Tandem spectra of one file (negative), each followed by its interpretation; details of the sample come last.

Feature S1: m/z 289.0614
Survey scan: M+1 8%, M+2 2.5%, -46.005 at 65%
>70% | 113.0358 [C4H5N2O2-]; 180.0779 [C8H10N3O2-]
30-70% | 153.0671 [C7H9N2O2-]; 224.0678 [C9H10N3O4- (loss of H3NOS)]
10-30% | 74.0248 [C2H4NO2-]; 97.0409 [C4H5N2O-]; 98.0248 [C4H4NO2-]; 99.0565 [C4H7N2O-]; 123.0566 [C6H7N2O-]; 137.0721 [C7H9N2O-]; 143.0464 [C5H7N2O3-]; 149.0359 [C7H5N2O2-]; 162.0673 [C8H8N3O-]; 214.0294 [C7H8N3O3S- (loss of C2H5NO2)]
<10% | 58.0299; 61.9707; 66.0350; 80.0145 [C4H2NO-]; 86.0249 [C3H4NO2-]; 109.0410 [C5H5N2O-]; 111.0569; 125.0358; 127.0517; 135.0568; 137.0360 [C6H5N2O2-]; 150.0424; 151.0517 [C7H7N2O2-]; 166.0624 [C7H8N3O2-]
Call: Ion formula C9H13N4O5S-; adduct and structure open. Likely class: Carboxylic acids and derivatives. tR 342 s. CE 77.

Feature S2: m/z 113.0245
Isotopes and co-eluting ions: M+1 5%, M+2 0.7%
>70% | 68.9958; 85.0295 [C4H5O2- (loss of CO)]
10-30% | 44.9982 [CHO2- (loss of C4H4O)]; 55.0190 [C3H3O- (loss of C2H2O2)]; 57.0346 [C3H5O- (loss of C2O2)]; 113.0245 [C5H5O3- (precursor)]
<10% | 40.0193; 41.0033; 43.0189; 51.0241; 71.0139; 72.9931; 83.0139; 84.0217; 95.0139 [C5H3O2- (loss of H2O)]
Call: Likely formula C5H6O3 ([M-H]-, ion C5H5O3-). tR 343 s. CE 77.
Possible structures for C5H6O3 [M-H]- (probability): CC1=C(O)C(=O)CO1 (0.37); 2-hydroxypent-2-enedial, O=CCC=C(O)C=O (0.12); 2-hydroxy-5-methylfuran-3-one, CC1=CC(=O)C(O)O1 (0.04); something else (0.47)

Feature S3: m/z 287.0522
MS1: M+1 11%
>70% | 111.0200 [C4H3N2O2-]
<10% | 59.0139; 61.9884; 150.0426
Call: Likely formula C10H12N2O8 ([M-H]-, ion C10H11N2O8-). tR 350 s. CE 77.
Possible structures for C10H12N2O8 [M-H]- (probability): Orotidine, O=C(O)c1cc(=O)[nH]c(=O)n1C1OC(CO)C(O)C1O (0.24); O=C(O)OCC1OC(n2ccc(=O)[nH]c2=O)C(O)C1O (0.04); something else (0.72)

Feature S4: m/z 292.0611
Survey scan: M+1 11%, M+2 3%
>70% | 155.0827 [C7H11N2O2-]; 183.0775 [C8H11N2O3-]
30-70% | 74.0247 [C2H4NO2-]; 99.0565 [C4H7N2O-]; 112.0407 [C5H6NO2-]; 127.0515 [C5H7N2O2-]; 140.0718 [C7H10NO2-]; 165.0670 [C8H9N2O2-]; 227.0679 [C9H11N2O5- (loss of H3NOS)]; 236.8620
10-30% | 58.0300 [C2H4NO-]; 72.9700; 97.0409 [C4H5N2O-]; 98.0247 [C4H4NO2-]; 100.0040 [C3H2NO3-]; 108.0458 [C6H6NO-]; 112.0772 [C6H10NO-]; 113.0359 [C4H5N2O2-]; 122.0613 [C7H8NO-]; 124.0408 [C6H6NO2-]; 126.0564 [C6H8NO2-]; 137.0725 [C7H9N2O-]; 217.0291 [C7H9N2O4S- (loss of C2H5NO2)]; 220.1712
<10% | 90.0699; 96.0452 [C5H6NO-]; 125.0485; 194.8023
Call: Tentative composition C9H14N3O6S-. tR 363 s. CE 77.

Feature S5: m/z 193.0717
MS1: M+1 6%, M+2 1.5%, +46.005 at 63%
>70% | 91.0401 [C3H7O3-]
30-70% | 59.0138 [C2H3O2-]; 101.0244 [C4H5O3- (loss of C3H8O3)]
10-30% | 71.0140 [C3H3O2-]; 89.0246 [C3H5O3-]
<10% | 49.9132; 63.9840; 65.9334; 72.9933 [C2HO3-]; 79.8791; 104.9390; 132.1655; 173.0350; 188.9635
Call: Ion formula C7H13O6-; adduct and structure open. tR 367 s. CE 77.

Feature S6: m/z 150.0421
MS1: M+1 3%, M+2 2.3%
>70% | 150.0422 [C5H4N5O- (precursor)]
10-30% | 41.9985 [CNO-]
<10% | 59.0139; 75.9522; 80.0255 [C3H2N3- (loss of C2H2N2O)]; 105.9549; 106.9058; 123.0312 [C4H3N4O- (loss of HCN)]; 144.9602
Call: Likely formula C5H5N5O ([M-H]-, ion C5H4N5O-). tR 368 s. CE 77.
Possible structures for C5H5N5O [M-H]- (probability): 8-Oxo-adenine, Nc1ncnc2nc(O)[nH]c12 (0.32); 2,6-dihydro-1H-pyrimido[5,4-e][1,2,4]triazin-5-one, O=c1[nH]cnc2c1N=CNN2 (0.16); 2-aminopurin-2-ol, NC1(O)N=CC2=NC=NC2=N1 (0.03); 8-amino-3,7-dihydropurin-2-one, Nc1nc2[nH]c(=O)ncc2[nH]1 (0.03); something else (0.46)

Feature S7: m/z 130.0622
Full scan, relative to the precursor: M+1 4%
>70% | 88.0404 [C3H6NO2- (loss of CH2N2)]
<10% | 41.0145
Call: Likely formula C4H9N3O2 ([M-H]-, ion C4H8N3O2-). Likely class: Carboxylic acids and derivatives. tR 385 s. CE 77.
Possible structures for C4H9N3O2 [M-H]- (probability): Creatine, CN(CC(=O)O)C(=N)N (0.42); 2-carbamimidamidopropanoic acid, CC(NC(=N)N)C(=O)O (0.08); something else (0.50)

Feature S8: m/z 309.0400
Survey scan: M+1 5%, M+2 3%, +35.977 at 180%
>70% | 80.9652 [HO3S-]; 309.0400 [C9H13N2O8S- (precursor)]
10-30% | 155.0828 [C7H11N2O2-]; 165.0669 [C8H9N2O2-]; 183.0780 [C8H11N2O3-]; 227.0673 [C9H11N2O5- (loss of H2O3S)]
<10% | 58.9176; 61.9884; 79.9575; 96.0452 [C5H6NO-]; 97.0406 [C4H5N2O-]; 112.0406 [C5H6NO2-]; 113.0358 [C4H5N2O2-]; 115.1339; 127.0516 [C5H7N2O2-]; 140.0719 [C7H10NO2-]; 165.0285; 209.0570 [C9H9N2O4- (loss of H4O4S)]
Call: C9H13N2O8S- fits the precursor and fragments; [M-H]- of C9H14N2O8S. Structure not assigned. tR 398 s. CE 77.

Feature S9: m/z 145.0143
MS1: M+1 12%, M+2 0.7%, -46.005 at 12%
>70% | 101.0244 [C4H5O3- (loss of CO2)]
10-30% | 57.0346 [C3H5O- (loss of C2O4)]; 73.0295 [C3H5O2- (loss of C2O3)]; 145.0142 [C5H5O5- (precursor)]
<10% | 99.0089
Call: Ion formula C5H5O5-; adduct and structure open. tR 401 s. CE 77.

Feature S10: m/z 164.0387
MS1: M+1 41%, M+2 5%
>70% | 63.9624; 76.9703 [CHO2S- (loss of C4H9NO)]; 79.9573; 100.0403 [C4H6NO2- (loss of CH4OS)]; 164.0389 [C5H10NO3S- (precursor)]
30-70% | 72.0093 [C2H2NO2- (loss of C3H8OS)]; 102.0555
10-30% | 59.0412; 60.0448; 60.9754 [CHOS-]; 78.9191; 121.0297; 134.0237; 147.0455
Call: Level 3: C5H11NO3S | [M-H]- | Methionine sulfoxide or isomer | C(CS(C)=O)C(N)C(=O)O. Class: Organic acids and derivatives > Carboxylic acids and derivatives. tR 405 s. CE 77.

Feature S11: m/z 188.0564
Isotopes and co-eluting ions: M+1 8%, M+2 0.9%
>70% | 72.0455 [C3H6NO-]; 88.0404 [C3H6NO2-]
30-70% | 73.0295 [C3H5O2-]; 144.0667 [C6H10NO3- (loss of CO2)]; 188.0565 [C7H10NO5- (precursor)]
10-30% | 71.0139 [C3H3O2-]; 114.0197 [C4H4NO3- (loss of C3H6O2)]; 115.0038 [C4H3O4- (loss of C3H7NO)]
<10% | 70.0299; 96.9932 [C4HO3- (loss of C3H9NO2)]; 126.0561 [C6H8NO2- (loss of CH2O3)]; 170.0457 [C7H8NO4- (loss of H2O)]
Call: Ion formula C7H10NO5-; adduct and structure open. Likely class: Carboxylic acids and derivatives. tR 407 s. CE 77.

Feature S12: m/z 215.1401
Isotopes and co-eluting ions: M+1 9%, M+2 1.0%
>70% | 143.1191 [C7H15N2O- (loss of C3H4O2)]
30-70% | 159.1139 [C7H15N2O2- (loss of C3H4O)]
10-30% | 72.0455 [C3H6NO-]
<10% | 59.0139; 126.0924 [C7H12NO- (loss of C3H7NO2)]; 215.1404 [C10H19N2O3- (precursor)]
Call: Likely formula C10H20N2O3 ([M-H]-, ion C10H19N2O3-). Likely class: Carboxylic acids and derivatives. tR 409 s. CE 77.

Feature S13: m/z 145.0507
>70% | 83.0503 [C5H7O- (loss of CH2O3)]; 101.0608 [C5H9O2- (loss of CO2)]
30-70% | 41.9985; 127.0514; 145.0509 [C6H9O4- (precursor)]
10-30% | 84.0454; 109.0408; 125.0356; 128.0355
<10% | 41.0033; 57.0347 [C3H5O- (loss of C3H4O3)]; 58.0299; 59.0139; 72.0093; 73.1018; 74.0248; 81.0346 [C5H5O- (loss of CH2O2 + H2O)]; 82.0301; 86.0248; 97.0412; 98.0248; 99.0565; 101.0245 [C4H5O3- (loss of C2H4O)]; 107.0254; 115.0781
Call: Ion formula C6H9O4-; adduct and structure open. Likely class: Fatty Acyls. tR 414 s. CE 77.

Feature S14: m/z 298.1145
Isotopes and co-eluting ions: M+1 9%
>70% | 118.0511 [C4H8NO3-]
10-30% | 72.0092 [C2H2NO2-]; 74.0247 [C2H4NO2-]; 217.0031
<10% | 59.0139 [C2H3O2-]; 78.9593; 174.9928
Call: Ion formula C10H20NO9-; adduct and structure open. tR 425 s. CE 77.

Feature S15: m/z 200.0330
>70% | 78.9590 [O3P-]; 182.0224 [C4H9NO5P- (loss of H2O)]
10-30% | 118.0511 [C4H8NO3- (loss of H3O3P)]; 138.9803 [C2H4O5P- (loss of C2H7NO)]
<10% | 59.0139 [C2H3O2-]; 62.9642; 72.0092; 120.9697 [C2H2O4P- (loss of C2H9NO2)]; 140.0118 [C2H7NO4P- (loss of C2H4O2)]; 200.0333 [C4H11NO6P- (precursor)]
Call: Likely formula C4H12NO6P ([M-H]-, ion C4H11NO6P-). Likely class: Organic phosphonic acids and derivatives. tR 426 s. CE 77.
Possible structures for C4H12NO6P [M-H]- (probability): NCCOP(=O)(O)OCC(O)O (in silico) (0.12); something else (0.88)

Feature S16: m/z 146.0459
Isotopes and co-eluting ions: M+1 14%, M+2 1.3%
>70% | 102.0561 [C4H8NO2- (loss of CO2)]
30-70% | 128.0354 [C5H6NO3- (loss of H2O)]; 146.0459 [C5H8NO4- (precursor)]
Call: Best structure, with high confidence: glutamic acid, NC(CCC(=O)O)C(=O)O (C5H9NO4, [M-H]-). Likely class: Carboxylic acids and derivatives. tR 428 s. CE 77.
Possible structures for C5H9NO4 [M-H]- (probability): glutamic acid, NC(CCC(=O)O)C(=O)O (0.96); something else (0.04)

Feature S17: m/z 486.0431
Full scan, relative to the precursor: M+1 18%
>70% | 78.9591 [O3P-]
10-30% | 132.0302 [C4H6NO4-]; 200.9362 [C2H3O7P2-]; 408.0115 [C10H12N5O9P2- (loss of C2H6O3)]; 468.0318 [C12H16N5O11P2- (loss of H2O)]
<10% | 88.0404 [C3H6NO2-]; 96.9698 [H2O4P-]; 134.0475 [C5H4N5-]; 138.9801; 158.9259; 232.7806; 272.9580; 346.0580; 398.1014
Call: Likely formula C12H19N5O12P2 ([M-H]-, ion C12H18N5O12P2-). Likely class: Purine nucleotides. tR 441 s. CE 77.
Possible structures for C12H19N5O12P2 [M-H]- (probability): Nc1ncnc2c1ncn2C1OC(COP(=O)(O)OP(=O)(O)OCC(O)O)C(O)C1O (in silico) (0.13); something else (0.87)

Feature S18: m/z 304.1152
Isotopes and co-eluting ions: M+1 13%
>70% | 128.0354 [C5H6NO3-]; 242.0784 [C9H12N3O5- (loss of C2H6O2)]
30-70% | 59.0138 [C2H3O2-]; 74.0247 [C2H4NO2-]; 141.0669 [C6H9N2O2-]; 167.0462 [C7H7N2O3-]; 198.0883 [C8H12N3O3-]
10-30% | 78.9592; 82.0299 [C4H4NO-]; 87.0565 [C3H7N2O-]; 97.0409 [C4H5N2O-]; 99.0566 [C4H7N2O-]; 100.0042 [C3H2NO3-]; 105.9968; 113.0360 [C4H5N2O2-]; 123.0569 [C6H7N2O-]; 125.0359 [C5H5N2O2-]; 131.0465 [C4H7N2O3-]; 141.0172 [C4H3N3O3-•]; 151.0518 [C7H7N2O2-]; 160.0070; 175.0180; 180.0781 [C8H10N3O2-]; 182.0935 [C8H12N3O2-]; 185.0566 [C7H9N2O4-]; 226.0831 [C9H12N3O4- (loss of C2H6O3)]; 260.0898 [C9H14N3O6- (loss of C2H4O)]
<10% | 153.0673 [C7H9N2O2-]
Call: Likely formula C11H19N3O7 ([M-H]-, ion C11H18N3O7-). tR 451 s. CE 77.
Possible structures for C11H19N3O7 [M-H]- (probability): Glu-Thr-Gly, CC(O)C(NC(=O)C(N)CCC(=O)O)C(=O)NCC(=O)O (0.20); gamma-Glu-Thr-Gly, CC(O)C(NC(=O)CCC(N)C(=O)O)C(=O)NCC(=O)O (0.09); something else (0.71)

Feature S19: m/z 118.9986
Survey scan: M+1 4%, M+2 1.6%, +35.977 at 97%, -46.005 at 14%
>70% | 72.9931 [C2HO3- (loss of CH2O2)]
10-30% | 59.0138; 75.0087 [C2H3O3- (loss of CO2)]; 76.9701; 118.9988 [C3H3O5- (precursor)]
<10% | 43.9333; 44.9983 [CHO2- (loss of C2H2O3)]; 60.9754; 61.9205; 71.0139; 75.9624; 94.9807
Call: Ion formula C3H3O5-; adduct and structure open. tR 471 s. CE 77.

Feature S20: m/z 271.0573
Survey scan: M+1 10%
>70% | 96.0091 [C4H2NO2-]; 155.0463 [C6H7N2O3-]
30-70% | 114.9342; 168.0301 [C7H6NO4-]; 198.9542
10-30% | 58.0298 [C2H4NO-]; 71.0139 [C3H3O2-]; 78.9591; 97.9316; 115.0040 [C4H3O4-]
<10% | 61.9830; 93.8960; 113.0351 [C4H5N2O2-]; 180.2109; 271.0581 [C10H11N2O7- (precursor)]
Call: Ion formula C10H11N2O7-; adduct and structure open. Likely class: Carboxylic acids and derivatives. tR 475 s. CE 77.

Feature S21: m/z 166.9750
>70% | 78.9591 [O3P- (loss of C3H4O3)]
10-30% | 148.9732
<10% | 76.9701; 138.9528; 148.9662
Call: Likely formula C3H5O6P ([M-H]-, ion C3H4O6P-). tR 486 s. CE 77.
Possible structures for C3H5O6P [M-H]- (probability): Phosphoenolpyruvate, C=C(OP(=O)(O)O)C(=O)O (0.30); phosphono 2-oxopropanoate, CC(=O)C(=O)OP(=O)(O)O (0.05); phosphono prop-2-eneperoxoate, C=CC(=O)OOP(=O)(O)O (0.04); something else (0.61)

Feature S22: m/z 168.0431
>70% | 78.9591 [O3P- (loss of C4H11NO)]
<10% | 168.0432 [C4H11NO4P- (precursor)]
Call: Likely formula C4H12NO4P ([M-H]-, ion C4H11NO4P-). Likely class: Organic phosphoric acids and derivatives. tR 506 s. CE 77.
Possible structures for C4H12NO4P [M-H]- (probability): Demanyl phosphate, CN(C)CCOP(=O)(O)O (0.46); 2-(ethylamino)ethyl dihydrogen phosphate, CCNCCOP(=O)(O)O (0.09); (2-amino-2-methylpropyl) dihydrogen phosphate, CC(C)(N)COP(=O)(O)O (0.03); something else (0.42)

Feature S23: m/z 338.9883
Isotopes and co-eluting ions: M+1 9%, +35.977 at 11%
>70% | 78.9591 [O3P-]
30-70% | 96.9696 [H2O4P-]
10-30% | 241.0121 [C6H10O8P- (loss of H3PO4)]
<10% | 138.9804; 158.9256; 174.9924; 176.9361; 256.8951; 278.8718; 280.8695; 320.8649
Call: Likely formula C6H14O12P2 ([M-H]-, ion C6H13O12P2-). Likely class: Organooxygen compounds. tR 512 s. CE 77.
Possible structures for C6H14O12P2 [M-H]- (probability): Fosfructose, O=P(O)(O)OCC1OC(O)(COP(=O)(O)O)C(O)C1O (0.30); 1,6-di-O-phosphono-fructose, O=C(COP(=O)(O)O)C(O)C(O)C(O)COP(=O)(O)O (0.14); Fructose 2,6-bisphosphate, O=P(O)(O)OCC1OC(CO)(OP(=O)(O)O)C(O)C1O (0.13); something else (0.43)

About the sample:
Sample origin: Mus musculus
Mass spectrometer: Thermo orbitrap exploris 240
Material: differentiated brown adipocytes
Treatment: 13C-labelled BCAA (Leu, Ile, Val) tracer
Time: 2 h
Genotype: MBC knockout
Sample: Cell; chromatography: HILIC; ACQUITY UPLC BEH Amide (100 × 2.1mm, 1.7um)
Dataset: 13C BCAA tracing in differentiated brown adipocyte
